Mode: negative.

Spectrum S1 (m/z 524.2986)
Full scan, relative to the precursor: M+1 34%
78.959  116 [O3P-]
96.969  11
152.996  1000 [C3H6O5P-]
171.006  37 [C3H8O6P-]
228.000  12
283.264  19 [C18H35O2-]
437.267  422 [C21H42O7P- (loss of C3H5NO2)]
438.269  18
Result: Lipid LPS 18:0 (C24H48NO9P, [M-H]-), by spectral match. Belongs to lysophosphatidylserine. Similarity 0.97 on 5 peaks. RT = 248 s CE 30.

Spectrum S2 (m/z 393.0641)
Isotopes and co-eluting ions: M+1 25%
79.957  138
80.965  40
191.074  13
263.095  39
311.223  22
313.107  1000 [C18H17O5- (loss of SO3)]
314.112  16
329.234  25
347.187  23
393.064  814 [C18H17O8S- (precursor)]
Result: Ion C18H17O8S-, likely [M-H]- of C18H18O8S; structure open. RT = 248 s CE 30.

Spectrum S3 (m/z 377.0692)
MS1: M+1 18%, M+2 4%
253.122  13
297.112  795 [C18H17O4- (loss of SO3)]
298.116  14
377.069  1000 [C18H17O7S- (precursor)]
Result: Ion C18H17O7S-, likely [M-H]- of C18H18O7S; structure open. RT = 248 s CE 30.

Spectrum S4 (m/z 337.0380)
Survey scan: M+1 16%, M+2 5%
79.957  49
80.965  11
121.029  20
257.081  1000 [C15H13O4- (loss of SO3)]
258.085  15
337.038  862 [C15H13O7S- (precursor)]
Result: Ion C15H13O7S-, likely [M-H]- of C15H14O7S; structure open. RT = 248 s CE 30.

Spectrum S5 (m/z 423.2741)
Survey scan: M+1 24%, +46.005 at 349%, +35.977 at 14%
59.014  141 [C2H3O2-]
327.232  9 [C22H31O2- (loss of C2H8O4)]
343.117  26
361.232  7
363.253  88 [C22H35O4- (loss of C2H4O2)]
423.274  1000 [C24H39O6- (precursor)]
Result: The ion is C24H39O6-. Likely class: Steroids and steroid derivatives. RT = 248 s CE 30.

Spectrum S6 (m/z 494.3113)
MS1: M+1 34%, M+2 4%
54.921  7
54.925  42
74.025  12 [C2H4NO2-]
104.035  40 [C3H6NO3-]
420.310  13 [C25H42NO4- (loss of C2H2O3)]
432.311  34 [C26H42NO4- (loss of CH2O3)]
446.290  20 [C26H40NO5- (loss of CH4O2)]
464.301  205 [C26H42NO6- (loss of CH2O)]
465.305  12
494.313  1000 [C27H44NO7- (precursor)]
Result: The ion is C27H44NO7-. Likely class: Steroids and steroid derivatives. RT = 249 s CE 30.

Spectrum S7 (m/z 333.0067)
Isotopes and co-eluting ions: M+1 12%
79.957  11
80.965  17
251.165  12
253.050  1000 [C15H9O4- (loss of SO3)]
254.054  14
333.007  156 [C15H9O7S- (precursor)]
Result: Ion C15H9O7S-, likely [M-H]- of C15H10O7S; structure open. RT = 251 s CE 30.
Possible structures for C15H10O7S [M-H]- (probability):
  0.10 Daidzein 4'-sulfate, O=c1c(-c2ccc(OS(=O)(=O)O)cc2)coc2cc(O)ccc12
  0.03 [3-(4-hydroxyphenyl)-4-oxochromen-7-yl] hydrogen sulfate, O=c1c(-c2ccc(O)cc2)coc2cc(OS(=O)(=O)O)ccc12
  0.87 other

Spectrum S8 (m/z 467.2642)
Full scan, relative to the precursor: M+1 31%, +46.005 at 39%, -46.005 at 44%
80.965  39
96.960  10
385.237  245 [C24H33O4- (loss of CH6O4)]
386.242  12
403.248  131 [C24H35O5- (loss of CH2O2 + H2O)]
421.259  1000 [C24H37O6- (loss of CH2O2)]
422.262  33
Result: The ion is C25H39O8-. Likely class: Steroids and steroid derivatives. RT = 251 s CE 30.

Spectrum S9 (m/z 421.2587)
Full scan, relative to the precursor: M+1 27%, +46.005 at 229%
59.014  32 [C2H3O2-]
80.965  11
347.221  52
361.238  25 [C22H33O4- (loss of C2H4O2)]
385.237  168 [C24H33O4- (loss of 2 H2O)]
403.248  344 [C24H35O5- (loss of H2O)]
404.254  7
421.259  1000 [C24H37O6- (precursor)]
Result: The ion is C24H37O6-. RT = 251 s CE 30.

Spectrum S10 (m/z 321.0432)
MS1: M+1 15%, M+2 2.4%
79.957  48
80.965  25 [HO3S-]
119.050  7
121.029  32 [C7H5O2-]
135.045  6
199.007  7
200.985  8
241.086  424 [C15H13O3- (loss of SO3)]
242.090  7
321.043  1000 [C15H13O6S- (precursor)]
Result: Ion C15H13O6S-, likely [M-H]- of C15H14O6S; structure open. RT = 251 s CE 30.
Possible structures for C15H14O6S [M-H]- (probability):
  0.44 O=S(=O)(O)Oc1ccc(C2COc3cc(O)ccc3C2)cc1
  0.03 O=S(=O)(O)Oc1ccc2c(c1)OCC(c1ccc(O)cc1)C2 (in silico)
  0.53 other

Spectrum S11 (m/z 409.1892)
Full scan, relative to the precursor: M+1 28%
80.965  379 [HO3S-]
152.996  168
201.113  92 [C10H17O4-]
213.113  102 [C11H17O4-]
227.128  140 [C12H19O4-]
309.206  211 [C18H29O4- (loss of H4O4S)]
327.217  1000 [C18H31O5- (loss of H2O3S)]
329.068  64
391.178  230 [C18H31O7S- (loss of H2O)]
409.189  610 [C18H33O8S- (precursor)]
Result: The ion is C18H33O8S-. Likely class: Fatty Acyls. RT = 252 s CE 30.

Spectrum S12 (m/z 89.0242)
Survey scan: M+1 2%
41.003  16 [C2HO- (loss of CH4O2)]
43.019  149 [C2H3O- (loss of CH2O2)]
59.014  20 [C2H3O2- (loss of CH2O)]
71.014  11 [C3H3O2- (loss of H2O)]
87.009  7
89.024  1000 [C3H5O3- (precursor)]
Result: The ion is C3H5O3-. Possibly formed in the source. RT = 252 s CE 30.

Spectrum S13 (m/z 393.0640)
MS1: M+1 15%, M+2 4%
78.959  18
79.957  38
80.965  43 [HO3S-]
293.212  15
311.222  30
313.107  1000 [C18H17O5- (loss of SO3)]
314.110  12
393.063  785 [C18H17O8S- (precursor)]
Result: Ion C18H17O8S-, likely [M-H]- of C18H18O8S; structure open. RT = 252 s CE 30.

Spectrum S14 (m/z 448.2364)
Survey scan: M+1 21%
120.012  1000 [C3H6NO2S-]
155.108  149 [C9H15O2-]
162.839  51
164.836  326
171.102  417 [C9H15O3-]
185.118  52 [C10H17O3-]
209.118  248 [C12H17O3-]
227.128  124 [C12H19O4-]
309.207  87 [C18H29O4-]
327.217  921 [C18H31O5-]
Result: Ion C21H38NO7S-, likely [M-H]- of C21H39NO7S; structure open. RT = 252 s CE 30.

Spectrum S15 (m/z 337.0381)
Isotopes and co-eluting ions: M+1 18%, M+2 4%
79.957  121
80.965  31
119.050  11
137.024  13
151.040  44 [C8H7O3-]
255.066  18
257.081  886 [C15H13O4- (loss of SO3)]
257.108  16
258.085  13
337.038  1000 [C15H13O7S- (precursor)]
Result: Ion C15H13O7S-, likely [M-H]- of C15H14O7S; structure open. RT = 253 s CE 30.

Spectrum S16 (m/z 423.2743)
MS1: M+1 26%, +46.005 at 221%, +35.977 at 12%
59.014  11 [C2H3O2-]
405.263  8 [C24H37O5- (loss of H2O)]
423.273  1000 [C24H39O6- (precursor)]
Result: The ion is C24H39O6-. RT = 253 s CE 30.

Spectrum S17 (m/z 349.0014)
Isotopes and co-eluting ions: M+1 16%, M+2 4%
269.045  1000 [C15H9O5- (loss of SO3)]
270.047  11
349.001  104 [C15H9O8S- (precursor)]
Result: Ion C15H9O8S-, likely [M-H]- of C15H10O8S; structure open. RT = 255 s CE 30.

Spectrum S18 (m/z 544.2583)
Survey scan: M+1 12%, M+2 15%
80.965  5
96.960  14 [HO4S-]
297.117  15
464.301  168 [C26H42NO6- (loss of SO3)]
465.303  7
508.325  5
544.256  1000 [C26H42NO9S- (precursor)]
Result: Ion C26H42NO9S-, likely [M-H]- of C26H43NO9S; structure open. Likely class: Steroids and steroid derivatives. RT = 255 s CE 30.

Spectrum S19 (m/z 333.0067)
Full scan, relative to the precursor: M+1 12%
79.957  11
80.965  15
203.111  17
253.050  1000 [C15H9O4- (loss of SO3)]
254.053  12
333.007  145 [C15H9O7S- (precursor)]
Result: Ion C15H9O7S-, likely [M-H]- of C15H10O7S; structure open. RT = 255 s CE 30.
Possible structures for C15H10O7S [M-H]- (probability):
  0.10 Daidzein 4'-sulfate, O=c1c(-c2ccc(OS(=O)(=O)O)cc2)coc2cc(O)ccc12
  0.03 [3-(4-hydroxyphenyl)-4-oxochromen-7-yl] hydrogen sulfate, O=c1c(-c2ccc(O)cc2)coc2cc(OS(=O)(=O)O)ccc12
  0.87 other

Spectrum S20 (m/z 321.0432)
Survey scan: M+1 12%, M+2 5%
79.957  52
80.965  35 [HO3S-]
119.050  8
121.029  40 [C7H5O2-]
135.045  7
200.986  11
241.087  434 [C15H13O3- (loss of SO3)]
242.089  8
321.043  1000 [C15H13O6S- (precursor)]
Result: Ion C15H13O6S-, likely [M-H]- of C15H14O6S; structure open. RT = 256 s CE 30.
Possible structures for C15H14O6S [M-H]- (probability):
  0.44 O=S(=O)(O)Oc1ccc(C2COc3cc(O)ccc3C2)cc1
  0.03 O=S(=O)(O)Oc1ccc2c(c1)OCC(c1ccc(O)cc1)C2 (in silico)
  0.53 other

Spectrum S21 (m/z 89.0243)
41.003  19 [C2HO- (loss of CH4O2)]
43.019  155 [C2H3O- (loss of CH2O2)]
59.014  25 [C2H3O2- (loss of CH2O)]
71.014  11 [C3H3O2- (loss of H2O)]
87.009  6
89.024  1000 [C3H5O3- (precursor)]
Result: The ion is C3H5O3-. Possibly formed in the source. RT = 256 s CE 30.

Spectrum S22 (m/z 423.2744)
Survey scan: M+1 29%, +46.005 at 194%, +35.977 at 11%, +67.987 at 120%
59.014  21 [C2H3O2-]
80.965  10
363.253  11 [C22H35O4- (loss of C2H4O2)]
379.283  7
405.264  14 [C24H37O5- (loss of H2O)]
423.273  1000 [C24H39O6- (precursor)]
Result: The ion is C24H39O6-. RT = 257 s CE 30.

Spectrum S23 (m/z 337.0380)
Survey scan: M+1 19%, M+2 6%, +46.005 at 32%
79.957  76
80.965  19
151.039  17
255.068  12
257.081  1000 [C15H13O4- (loss of SO3)]
258.085  11
337.038  507 [C15H13O7S- (precursor)]
Result: The ion is C15H13O7S-. RT = 258 s CE 30.

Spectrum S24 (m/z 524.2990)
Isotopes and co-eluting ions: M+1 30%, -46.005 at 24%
78.959  115 [O3P-]
116.928  24
152.996  1000 [C3H6O5P-]
160.842  11
171.006  42 [C3H8O6P-]
283.264  16 [C18H35O2-]
437.266  466 [C21H42O7P- (loss of C3H5NO2)]
438.270  17
487.305  16
488.307  71
Result: C24H48NO9P, seen as [M-H]-: LPS 18:0. Branching and the place of the chain on the backbone are not determined. (lysophosphatidylserine). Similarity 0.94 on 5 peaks. RT = 258 s CE 30.

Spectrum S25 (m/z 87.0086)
41.003  25 [C2HO- (loss of CH2O2)]
43.019  71 [C2H3O- (loss of CO2)]
80.048  11
87.009  1000 [C3H3O3- (precursor)]
Result: The ion is C3H3O3-. RT = 258 s CE 30.

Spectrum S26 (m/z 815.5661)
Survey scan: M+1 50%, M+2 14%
407.279  1000 [C24H39O5-]
408.283  44
Result: The ion is C48H79O10-. Likely class: Steroids and steroid derivatives. RT = 258 s CE 30.

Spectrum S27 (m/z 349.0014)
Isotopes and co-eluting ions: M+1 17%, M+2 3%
269.045  1000 [C15H9O5- (loss of SO3)]
270.048  12
349.001  101 [C15H9O8S- (precursor)]
Result: Ion C15H9O8S-, likely [M-H]- of C15H10O8S; structure open. RT = 259 s CE 30.

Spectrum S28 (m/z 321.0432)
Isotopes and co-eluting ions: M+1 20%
79.957  77
80.965  41 [HO3S-]
119.050  9
121.029  33 [C7H5O2-]
135.044  10
199.007  9
200.987  10
239.164  12
241.087  438 [C15H13O3- (loss of SO3)]
321.043  1000 [C15H13O6S- (precursor)]
Result: Ion C15H13O6S-, likely [M-H]- of C15H14O6S; structure open. RT = 260 s CE 30.
Possible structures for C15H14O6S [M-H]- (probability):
  0.44 O=S(=O)(O)Oc1ccc(C2COc3cc(O)ccc3C2)cc1
  0.03 O=S(=O)(O)Oc1ccc2c(c1)OCC(c1ccc(O)cc1)C2 (in silico)
  0.53 other

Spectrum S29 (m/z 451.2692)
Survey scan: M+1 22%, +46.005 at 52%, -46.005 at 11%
405.264  1000 [C24H37O5- (loss of CH2O2)]
406.267  42
Result: The ion is C25H39O7-. Likely class: Steroids and steroid derivatives. RT = 260 s CE 30.

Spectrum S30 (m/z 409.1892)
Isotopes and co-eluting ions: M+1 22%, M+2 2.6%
80.965  63 [HO3S-]
96.960  126 [HO4S-]
152.996  51
155.107  35 [C9H15O2-]
171.102  97 [C9H15O3-]
209.118  25 [C12H17O3-]
327.217  110 [C18H31O5- (loss of H2O3S)]
329.232  72 [C18H33O5- (loss of SO3)]
391.178  72 [C18H31O7S- (loss of H2O)]
409.189  1000 [C18H33O8S- (precursor)]
Result: Ion C18H33O8S-, likely [M-H]- of C18H34O8S; structure open. Likely class: Fatty Acyls. RT = 260 s CE 30.

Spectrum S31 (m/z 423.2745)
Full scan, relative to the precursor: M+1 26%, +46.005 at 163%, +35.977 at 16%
59.014  15 [C2H3O2-]
80.965  12
197.118  6 [C11H17O3-]
249.149  16 [C15H21O3-]
267.160  19 [C15H23O4-]
351.253  7 [C21H35O4- (loss of C3H4O2)]
363.252  9
383.667  5
405.264  28 [C24H37O5- (loss of H2O)]
423.273  1000 [C24H39O6- (precursor)]
Result: The ion is C24H39O6-. RT = 261 s CE 30.

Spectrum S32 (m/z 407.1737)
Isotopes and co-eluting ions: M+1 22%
59.014  155 [C2H3O2-]
80.965  419 [HO3S-]
96.960  103 [HO4S-]
125.097  92 [C8H13O-]
209.118  64 [C12H17O3-]
289.180  29
307.191  1000 [C18H27O4- (loss of H4O4S)]
325.201  219 [C18H29O5- (loss of H2O3S)]
327.218  29
407.180  603
Result: The ion is C18H31O8S-. RT = 262 s CE 30.

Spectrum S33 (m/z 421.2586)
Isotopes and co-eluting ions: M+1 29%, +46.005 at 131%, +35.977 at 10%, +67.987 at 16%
59.014  6 [C2H3O2-]
80.965  8
367.227  10 [C24H31O3- (loss of 3 H2O)]
377.269  13 [C23H37O4- (loss of CO2)]
385.237  17 [C24H33O4- (loss of 2 H2O)]
403.248  75 [C24H35O5- (loss of H2O)]
421.258  1000 [C24H37O6- (precursor)]
Result: The ion is C24H37O6-. RT = 262 s CE 30.

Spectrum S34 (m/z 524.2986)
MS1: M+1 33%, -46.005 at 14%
78.959  115 [O3P-]
96.960  38
152.996  1000 [C3H6O5P-]
171.006  41 [C3H8O6P-]
283.263  13 [C18H35O2-]
437.267  438 [C21H42O7P- (loss of C3H5NO2)]
438.269  14
Result: [M-H]- of LPS 18:0, C24H48NO9P; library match, given at the level the spectrum supports. Class: lysophosphatidylserine. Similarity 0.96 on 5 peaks. RT = 262 s CE 30.

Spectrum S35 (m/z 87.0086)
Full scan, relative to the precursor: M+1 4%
41.003  16 [C2HO- (loss of CH2O2)]
43.019  59 [C2H3O- (loss of CO2)]
49.017  13
87.009  1000 [C3H3O3- (precursor)]
Result: The ion is C3H3O3-. RT = 262 s CE 30.

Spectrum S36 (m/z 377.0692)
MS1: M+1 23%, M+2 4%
79.957  39
80.965  19
96.960  16
226.127  12
246.194  11
253.124  11
297.078  42
297.113  744 [C18H17O4- (loss of SO3)]
298.117  15
377.069  1000 [C18H17O7S- (precursor)]
Result: Ion C18H17O7S-, likely [M-H]- of C18H18O7S; structure open. RT = 263 s CE 30.

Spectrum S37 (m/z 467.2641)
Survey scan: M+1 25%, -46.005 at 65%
61.988  26
78.959  63
96.960  38
152.995  35
171.006  75
339.175  24
375.193  74
403.248  55 [C24H35O5- (loss of CH2O2 + H2O)]
421.258  1000 [C24H37O6- (loss of CH2O2)]
422.262  37
Result: The ion is C25H39O8-. This ion alone may not settle the call. RT = 263 s CE 30.

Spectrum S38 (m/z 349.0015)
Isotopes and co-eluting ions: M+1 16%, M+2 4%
269.045  1000 [C15H9O5- (loss of SO3)]
270.048  12
349.001  109 [C15H9O8S- (precursor)]
Result: Ion C15H9O8S-, likely [M-H]- of C15H10O8S; structure open. RT = 263 s CE 30.

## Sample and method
Source: Mus musculus
MS platform: Thermo Orbitrap Exploris 120
Preparation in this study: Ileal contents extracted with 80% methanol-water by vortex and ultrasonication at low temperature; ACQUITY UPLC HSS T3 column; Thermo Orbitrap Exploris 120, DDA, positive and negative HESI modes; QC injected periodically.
This injection: material: ileal contents; strain: C57BL/6J; treatment: saline control (gavage); dose: 0 mg/kg; extract: 80% methanol-water; time: 8 weeks
Dataset: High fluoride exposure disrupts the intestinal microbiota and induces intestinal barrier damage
